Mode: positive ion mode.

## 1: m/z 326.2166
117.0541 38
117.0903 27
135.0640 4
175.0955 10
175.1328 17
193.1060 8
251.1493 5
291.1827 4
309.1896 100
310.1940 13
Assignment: Likely formula C14H28O7 ([M+NH4]+, ion C14H32NO7+). RT = 192 s.
Annotated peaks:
- 117.0541 C5H9O3+
- 117.0903 C6H13O2+
- 175.0955 C8H15O4+
- 175.1328 C9H19O3+
- 193.1060 C8H17O5+
- 251.1493 C11H23O6+ loss of C3H9NO
- 309.1896 C14H29O7+ loss of NH3

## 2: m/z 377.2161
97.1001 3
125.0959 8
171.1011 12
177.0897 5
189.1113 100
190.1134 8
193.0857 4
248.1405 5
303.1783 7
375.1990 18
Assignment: Composition C18H33O8+; not identified further. RT = 193 s.
Annotated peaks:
- 125.0959 C8H13O+
- 171.1011 C9H15O3+
- 177.0897 C11H13O2+
- 189.1113 C9H17O4+
- 193.0857 C11H13O3+
- 303.1783 C15H27O6+ loss of C3H6O2

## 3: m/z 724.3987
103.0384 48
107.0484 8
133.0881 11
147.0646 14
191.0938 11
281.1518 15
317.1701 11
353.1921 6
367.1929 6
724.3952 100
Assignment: Level 4: C41H50FN7O4 | [M+H]+. RT = 198 s.
Annotated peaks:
- 103.0384 C4H7O3+
- 107.0484 C7H7O+
- 147.0646 C6H11O4+
- 724.3952 precursor

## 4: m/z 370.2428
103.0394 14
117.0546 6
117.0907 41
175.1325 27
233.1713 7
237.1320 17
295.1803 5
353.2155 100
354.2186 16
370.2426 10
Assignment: Likely formula C16H32O8 ([M+NH4]+, ion C16H36NO8+). RT = 198 s.
Annotated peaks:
- 103.0394 C4H7O3+
- 117.0546 C5H9O3+
- 117.0907 C6H13O2+
- 175.1325 C9H19O3+
- 237.1320 C10H21O6+
- 353.2155 C16H33O8+ loss of NH3
- 370.2426 precursor

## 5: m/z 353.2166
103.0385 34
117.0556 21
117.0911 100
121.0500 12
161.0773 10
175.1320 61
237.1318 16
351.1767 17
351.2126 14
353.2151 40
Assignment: Likely formula C16H32O8 ([M+H]+, ion C16H33O8+). RT = 199 s.
Annotated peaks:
- 103.0385 C4H7O3+
- 117.0556 C5H9O3+
- 117.0911 C6H13O2+
- 121.0500 C4H9O4+
- 175.1320 C9H19O3+
- 237.1318 C10H21O6+
- 353.2151 precursor

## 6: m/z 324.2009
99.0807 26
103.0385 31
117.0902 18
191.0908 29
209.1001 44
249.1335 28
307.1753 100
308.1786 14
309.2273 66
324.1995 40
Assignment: Likely formula C14H26O7 ([M+NH4]+, ion C14H30NO7+). RT = 201 s.
Annotated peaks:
- 99.0807 C6H11O+
- 103.0385 C4H7O3+
- 117.0902 C6H13O2+
- 191.0908 C8H15O5+
- 209.1001 C8H17O6+
- 249.1335 C11H21O6+ loss of C3H9NO
- 307.1753 C14H27O7+ loss of NH3
- 324.1995 precursor
Possible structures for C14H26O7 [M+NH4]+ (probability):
- 14% C=CCOCC(C)OCCOCCOCCOCC(=O)O (in silico)
- 86% not listed

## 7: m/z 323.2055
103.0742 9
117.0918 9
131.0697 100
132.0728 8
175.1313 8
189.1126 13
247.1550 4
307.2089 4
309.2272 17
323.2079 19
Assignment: Likely formula C15H30O7 ([M+H]+, ion C15H31O7+). RT = 205 s.
Annotated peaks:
- 103.0742 C5H11O2+
- 117.0918 C6H13O2+
- 131.0697 C6H11O3+
- 175.1313 C9H19O3+
- 189.1126 C9H17O4+
- 247.1550 C12H23O5+ loss of C3H8O2
- 323.2079 precursor
Possible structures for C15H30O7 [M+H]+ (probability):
- 15% CC(O)COC(C)COC(C)COC(C)COC(C)C(=O)O (in silico)
- 3% CC(O)COC(C)COC(C)COC(C)COCCC(=O)O
- 82% not listed

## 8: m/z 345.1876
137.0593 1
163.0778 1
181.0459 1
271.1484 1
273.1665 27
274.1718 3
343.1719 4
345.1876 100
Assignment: Likely formula C15H30O7 ([M+Na]+, ion C15H30NaO7+). RT = 206 s.
Annotated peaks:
- 273.1665 C12H26NaO5+ loss of C3H4O2
- 345.1876 precursor
Possible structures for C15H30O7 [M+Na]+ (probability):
- 22% CC(O)COC(C)COC(C)COC(C)COCCC(=O)O
- 12% CC(O)COC(C)COC(C)COC(C)COC(C)C(=O)O (in silico)
- 7% CCCCOCCOCCOCCOCCOCCC(=O)O
- 59% not listed

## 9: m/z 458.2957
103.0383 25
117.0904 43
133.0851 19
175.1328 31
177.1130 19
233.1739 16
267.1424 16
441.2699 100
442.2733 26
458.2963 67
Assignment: Likely formula C20H40O10 ([M+NH4]+, ion C20H44NO10+). RT = 210 s.
Annotated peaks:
- 103.0383 C4H7O3+
- 117.0904 C6H13O2+
- 133.0851 C6H13O3+
- 175.1328 C9H19O3+
- 177.1130 C8H17O4+
- 233.1739 C12H25O4+
- 267.1424 C11H23O7+
- 441.2699 C20H41O10+ loss of NH3
- 458.2963 precursor

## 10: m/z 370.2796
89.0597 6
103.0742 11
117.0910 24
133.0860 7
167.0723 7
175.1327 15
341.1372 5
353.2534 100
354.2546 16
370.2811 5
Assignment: Composition C17H40NO7+; not identified further. Another ion of the same compound would help confirm this. RT = 212 s.
Annotated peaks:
- 89.0597 C4H9O2+
- 103.0742 C5H11O2+
- 117.0910 C6H13O2+
- 133.0860 C6H13O3+
- 175.1327 C9H19O3+
- 353.2534 C17H37O7+ loss of NH3
- 370.2811 precursor

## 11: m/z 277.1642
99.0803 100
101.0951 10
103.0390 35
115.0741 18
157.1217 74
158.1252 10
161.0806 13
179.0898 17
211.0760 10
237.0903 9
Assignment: Likely formula C13H24O6 ([M+H]+, ion C13H25O6+). RT = 215 s.
Annotated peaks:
- 99.0803 C6H11O+
- 101.0951 C6H13O+
- 103.0390 C4H7O3+
- 115.0741 C6H11O2+
- 157.1217 C9H17O2+
- 161.0806 C7H13O4+
- 179.0898 C7H15O5+ loss of C6H10O

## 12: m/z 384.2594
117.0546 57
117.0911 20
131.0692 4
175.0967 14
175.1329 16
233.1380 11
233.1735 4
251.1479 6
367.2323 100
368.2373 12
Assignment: Likely formula C17H34O8 ([M+NH4]+, ion C17H38NO8+). RT = 216 s.
Annotated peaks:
- 117.0546 C5H9O3+
- 117.0911 C6H13O2+
- 175.0967 C8H15O4+
- 175.1329 C9H19O3+
- 251.1479 C11H23O6+
- 367.2323 C17H35O8+ loss of NH3
Possible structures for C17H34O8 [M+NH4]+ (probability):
- 9% CC(CO)OCC(C)OCC(C)OCC(C)OCC(C)OCC(=O)O (in silico)
- 3% CC(O)COC(C)COC(C)COC(C)COC(C)COCC(=O)O (in silico)
- 88% not listed

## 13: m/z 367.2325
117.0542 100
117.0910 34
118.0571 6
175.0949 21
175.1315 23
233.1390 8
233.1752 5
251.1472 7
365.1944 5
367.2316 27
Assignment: Level 3: related to the [M+H]+ ion of PPG (5), CC(O)COC(C)COC(C)COC(C)COC(C)CO, with +C2H2O2 (+58.0055 Da). So [M+H]+ of C17H34O8. The scaffold is a hypothesis. Possibly an in-source product of scan 12. RT = 216 s.
Annotated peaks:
- 117.0542 C5H9O3+
- 117.0910 C6H13O2+
- 175.0949 C8H15O4+
- 175.1315 C9H19O3+
- 233.1390 C11H21O5+
- 367.2316 precursor

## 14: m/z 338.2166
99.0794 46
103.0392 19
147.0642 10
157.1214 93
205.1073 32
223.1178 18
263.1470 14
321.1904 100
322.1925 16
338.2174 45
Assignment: Likely formula C15H28O7 ([M+NH4]+, ion C15H32NO7+). RT = 223 s.
Annotated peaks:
- 99.0794 C6H11O+
- 103.0392 C4H7O3+
- 147.0642 C6H11O4+
- 157.1214 C9H17O2+
- 205.1073 C9H17O5+
- 223.1178 C9H19O6+
- 263.1470 C12H23O6+ loss of C3H9NO
- 321.1904 C15H29O7+ loss of NH3
- 338.2174 precursor

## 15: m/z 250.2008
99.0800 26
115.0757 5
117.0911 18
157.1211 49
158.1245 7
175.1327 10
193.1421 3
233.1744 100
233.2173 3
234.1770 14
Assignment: Likely formula C12H24O4 ([M+NH4]+, ion C12H28NO4+). RT = 225 s.
Annotated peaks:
- 99.0800 C6H11O+
- 115.0757 C6H11O2+
- 117.0911 C6H13O2+
- 157.1211 C9H17O2+ loss of C3H11NO2
- 175.1327 C9H19O3+ loss of C3H9NO
- 233.1744 C12H25O4+ loss of NH3

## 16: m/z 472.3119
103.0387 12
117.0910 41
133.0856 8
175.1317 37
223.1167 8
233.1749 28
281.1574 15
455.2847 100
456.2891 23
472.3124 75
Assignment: Likely formula C21H42O10 ([M+NH4]+, ion C21H46NO10+). RT = 226 s.
Annotated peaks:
- 103.0387 C4H7O3+
- 117.0910 C6H13O2+
- 133.0856 C6H13O3+
- 175.1317 C9H19O3+
- 223.1167 C9H19O6+
- 233.1749 C12H25O4+
- 281.1574 C12H25O7+
- 455.2847 C21H43O10+ loss of NH3
- 472.3124 precursor

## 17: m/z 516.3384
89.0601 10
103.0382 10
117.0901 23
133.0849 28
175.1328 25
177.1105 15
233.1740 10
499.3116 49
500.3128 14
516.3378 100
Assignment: Likely formula C23H46O11 ([M+NH4]+, ion C23H50NO11+). RT = 232 s.
Annotated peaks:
- 89.0601 C4H9O2+
- 103.0382 C4H7O3+
- 117.0901 C6H13O2+
- 133.0849 C6H13O3+
- 175.1328 C9H19O3+
- 177.1105 C8H17O4+
- 233.1740 C12H25O4+
- 499.3116 C23H47O11+ loss of NH3
- 516.3378 precursor

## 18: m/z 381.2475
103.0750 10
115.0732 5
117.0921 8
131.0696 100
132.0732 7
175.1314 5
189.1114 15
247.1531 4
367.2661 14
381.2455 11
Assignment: Likely formula C18H36O8 ([M+H]+, ion C18H37O8+). Likely class: Organooxygen compounds. RT = 237 s.
Annotated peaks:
- 103.0750 C5H11O2+
- 131.0696 C6H11O3+
- 175.1314 C9H19O3+
- 189.1114 C9H17O4+
- 381.2455 precursor
Possible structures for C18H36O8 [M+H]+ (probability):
- 15% CC(O)COC(C)COC(C)COC(C)COC(C)COC(C)C(=O)O (in silico)
- 9% CC(O)COC(C)COC(C)COC(C)C(=O)OC(C)COC(C)CO
- 4% CC(O)COC(C)COC(C)COC(C)COC(C)COCCC(=O)O
- 72% not listed

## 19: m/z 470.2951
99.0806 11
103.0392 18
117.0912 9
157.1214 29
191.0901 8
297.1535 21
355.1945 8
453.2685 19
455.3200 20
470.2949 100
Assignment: Likely formula C21H40O10 ([M+NH4]+, ion C21H44NO10+). RT = 238 s.
Annotated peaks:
- 99.0806 C6H11O+
- 103.0392 C4H7O3+
- 117.0912 C6H13O2+
- 157.1214 C9H17O2+
- 191.0901 C8H15O5+
- 297.1535 C12H25O8+
- 355.1945 C15H31O9+
- 453.2685 C21H41O10+ loss of NH3
- 470.2949 precursor
Possible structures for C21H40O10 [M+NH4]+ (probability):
- 14% C=CCOCC(C)OCC(C)OCCOCCOCCOCCOCCOCC(=O)O (in silico)
- 86% not listed

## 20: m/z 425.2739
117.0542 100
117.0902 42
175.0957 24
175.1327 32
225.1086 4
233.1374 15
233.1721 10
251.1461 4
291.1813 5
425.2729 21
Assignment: Likely formula C20H40O9 ([M+H]+, ion C20H41O9+). RT = 240 s.
Annotated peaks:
- 117.0542 C5H9O3+
- 117.0902 C6H13O2+
- 175.0957 C8H15O4+
- 175.1327 C9H19O3+
- 233.1374 C11H21O5+
- 291.1813 C14H27O6+
- 425.2729 precursor
Possible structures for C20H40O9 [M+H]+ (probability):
- 14% CC(O)COC(C)COC(C)COC(C)COC(C)COC(C)COCC(=O)O (in silico)
- 3% CC(CO)OCC(C)OCC(C)OCC(C)OCC(C)OCC(C)OCC(=O)O (in silico)
- 83% not listed

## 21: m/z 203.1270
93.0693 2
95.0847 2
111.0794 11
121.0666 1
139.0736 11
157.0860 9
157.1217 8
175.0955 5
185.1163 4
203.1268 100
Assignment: Likely formula C10H18O4 ([M+H]+, ion C10H19O4+). RT = 240 s.
Annotated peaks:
- 93.0693 C7H9+
- 95.0847 C7H11+
- 111.0794 C7H11O+ loss of C3H8O3
- 157.0860 C8H13O3+ loss of C2H6O
- 157.1217 C9H17O2+ loss of CH2O2
- 175.0955 C8H15O4+ loss of C2H4
- 185.1163 C10H17O3+ loss of H2O
- 203.1268 precursor
Possible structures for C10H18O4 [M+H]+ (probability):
- 15% 8-ethoxy-8-oxooctanoic acid, CCOC(=O)CCCCCCC(=O)O
- 85% not listed

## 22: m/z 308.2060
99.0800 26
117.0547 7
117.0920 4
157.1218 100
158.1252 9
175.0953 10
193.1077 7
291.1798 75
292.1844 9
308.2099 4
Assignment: Likely formula C14H26O6 ([M+NH4]+, ion C14H30NO6+). RT = 241 s.
Annotated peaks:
- 99.0800 C6H11O+
- 117.0547 C5H9O3+
- 157.1218 C9H17O2+
- 175.0953 C8H15O4+
- 193.1077 C8H17O5+
- 291.1798 C14H27O6+ loss of NH3

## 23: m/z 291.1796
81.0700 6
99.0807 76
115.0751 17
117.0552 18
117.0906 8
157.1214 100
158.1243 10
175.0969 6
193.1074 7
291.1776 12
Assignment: Composition C14H27O6+; not identified further. RT = 241 s.
Annotated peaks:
- 81.0700 C6H9+
- 99.0807 C6H11O+
- 115.0751 C6H11O2+
- 117.0552 C5H9O3+
- 117.0906 C6H13O2+
- 157.1214 C9H17O2+
- 175.0969 C8H15O4+
- 193.1074 C8H17O5+ loss of C6H10O
- 291.1776 precursor

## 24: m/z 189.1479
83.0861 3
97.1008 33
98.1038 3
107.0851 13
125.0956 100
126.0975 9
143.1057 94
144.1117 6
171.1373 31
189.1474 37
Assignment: Likely formula C10H20O3 ([M+H]+, ion C10H21O3+). RT = 246 s.
Annotated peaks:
- 97.1008 C7H13+ loss of C3H8O3
- 107.0851 C8H11+ loss of C2H10O3
- 125.0956 C8H13O+ loss of C2H8O2
- 143.1057 C8H15O2+ loss of C2H6O
- 171.1373 C10H19O2+ loss of H2O
- 189.1474 precursor
Possible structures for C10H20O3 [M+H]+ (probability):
- 44% ethyl 8-hydroxyoctanoate, CCOC(=O)CCCCCCCO
- 3% r-ethyl-3-hydroxyoctanoate, CCCCCC(O)CC(=O)OCC
- 53% not listed

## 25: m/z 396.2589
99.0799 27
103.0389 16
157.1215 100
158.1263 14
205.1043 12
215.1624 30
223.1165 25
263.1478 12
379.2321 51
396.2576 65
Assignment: Likely formula C18H34O8 ([M+NH4]+, ion C18H38NO8+). RT = 251 s.
Annotated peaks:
- 99.0799 C6H11O+
- 103.0389 C4H7O3+
- 157.1215 C9H17O2+
- 215.1624 C12H23O3+
- 223.1165 C9H19O6+
- 263.1478 C12H23O6+
- 379.2321 C18H35O8+ loss of NH3
- 396.2576 precursor

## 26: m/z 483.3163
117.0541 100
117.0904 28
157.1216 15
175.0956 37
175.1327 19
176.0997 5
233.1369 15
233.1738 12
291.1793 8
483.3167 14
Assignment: Likely formula C23H46O10 ([M+H]+, ion C23H47O10+). RT = 261 s.
Annotated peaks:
- 117.0541 C5H9O3+
- 117.0904 C6H13O2+
- 157.1216 C9H17O2+
- 175.0956 C8H15O4+
- 175.1327 C9H19O3+
- 233.1369 C11H21O5+
- 233.1738 C12H25O4+
- 291.1793 C14H27O6+
- 483.3167 precursor
Possible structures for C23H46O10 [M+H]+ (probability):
- 6% CC(O)COC(C)COC(C)COC(C)COC(C)COC(C)COC(C)COCC(=O)O (in silico)
- 4% CC(CO)OCC(C)OCC(C)OCC(C)OCC(C)OCC(C)OCC(C)OCC(=O)O (in silico)
- 90% not listed

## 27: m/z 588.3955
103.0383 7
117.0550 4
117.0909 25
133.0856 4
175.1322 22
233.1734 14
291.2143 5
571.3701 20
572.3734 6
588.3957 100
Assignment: Likely formula C27H54O12 ([M+NH4]+, ion C27H58NO12+). RT = 265 s.
Annotated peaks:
- 103.0383 C4H7O3+
- 117.0550 C5H9O3+
- 117.0909 C6H13O2+
- 133.0856 C6H13O3+
- 175.1322 C9H19O3+
- 233.1734 C12H25O4+
- 291.2143 C15H31O5+
- 571.3701 C27H55O12+ loss of NH3
- 588.3957 precursor

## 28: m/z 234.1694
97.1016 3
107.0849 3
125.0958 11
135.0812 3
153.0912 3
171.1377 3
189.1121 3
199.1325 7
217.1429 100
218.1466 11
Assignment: Composition C11H24NO4+; not identified further. RT = 266 s.
Annotated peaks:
- 125.0958 C8H13O+
- 199.1325 C11H19O3+ loss of H2O + NH3
- 217.1429 C11H21O4+ loss of NH3

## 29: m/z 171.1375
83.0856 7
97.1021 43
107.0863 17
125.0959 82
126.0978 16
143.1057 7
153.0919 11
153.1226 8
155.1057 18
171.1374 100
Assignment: Likely formula C10H18O2 ([M+H]+, ion C10H19O2+). RT = 267 s.
Annotated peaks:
- 83.0856 C6H11+ loss of C4H8O2
- 97.1021 C7H13+ loss of C3H6O2
- 107.0863 C8H11+ loss of C2H8O2
- 125.0959 C8H13O+ loss of C2H6O
- 143.1057 C8H15O2+ loss of C2H4
- 155.1057 C9H15O2+ loss of CH4
- 171.1374 precursor

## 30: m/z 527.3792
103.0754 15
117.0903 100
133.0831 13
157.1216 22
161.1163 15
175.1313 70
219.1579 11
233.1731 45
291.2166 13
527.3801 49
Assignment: Likely formula C26H54O10 ([M+H]+, ion C26H55O10+). RT = 275 s.
Annotated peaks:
- 103.0754 C5H11O2+
- 117.0903 C6H13O2+
- 157.1216 C9H17O2+
- 161.1163 C8H17O3+
- 175.1313 C9H19O3+
- 219.1579 C11H23O4+
- 233.1731 C12H25O4+
- 291.2166 C15H31O5+
- 527.3801 precursor

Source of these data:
Source given for the study: Homo sapiens
Instrument: maXis
Preparation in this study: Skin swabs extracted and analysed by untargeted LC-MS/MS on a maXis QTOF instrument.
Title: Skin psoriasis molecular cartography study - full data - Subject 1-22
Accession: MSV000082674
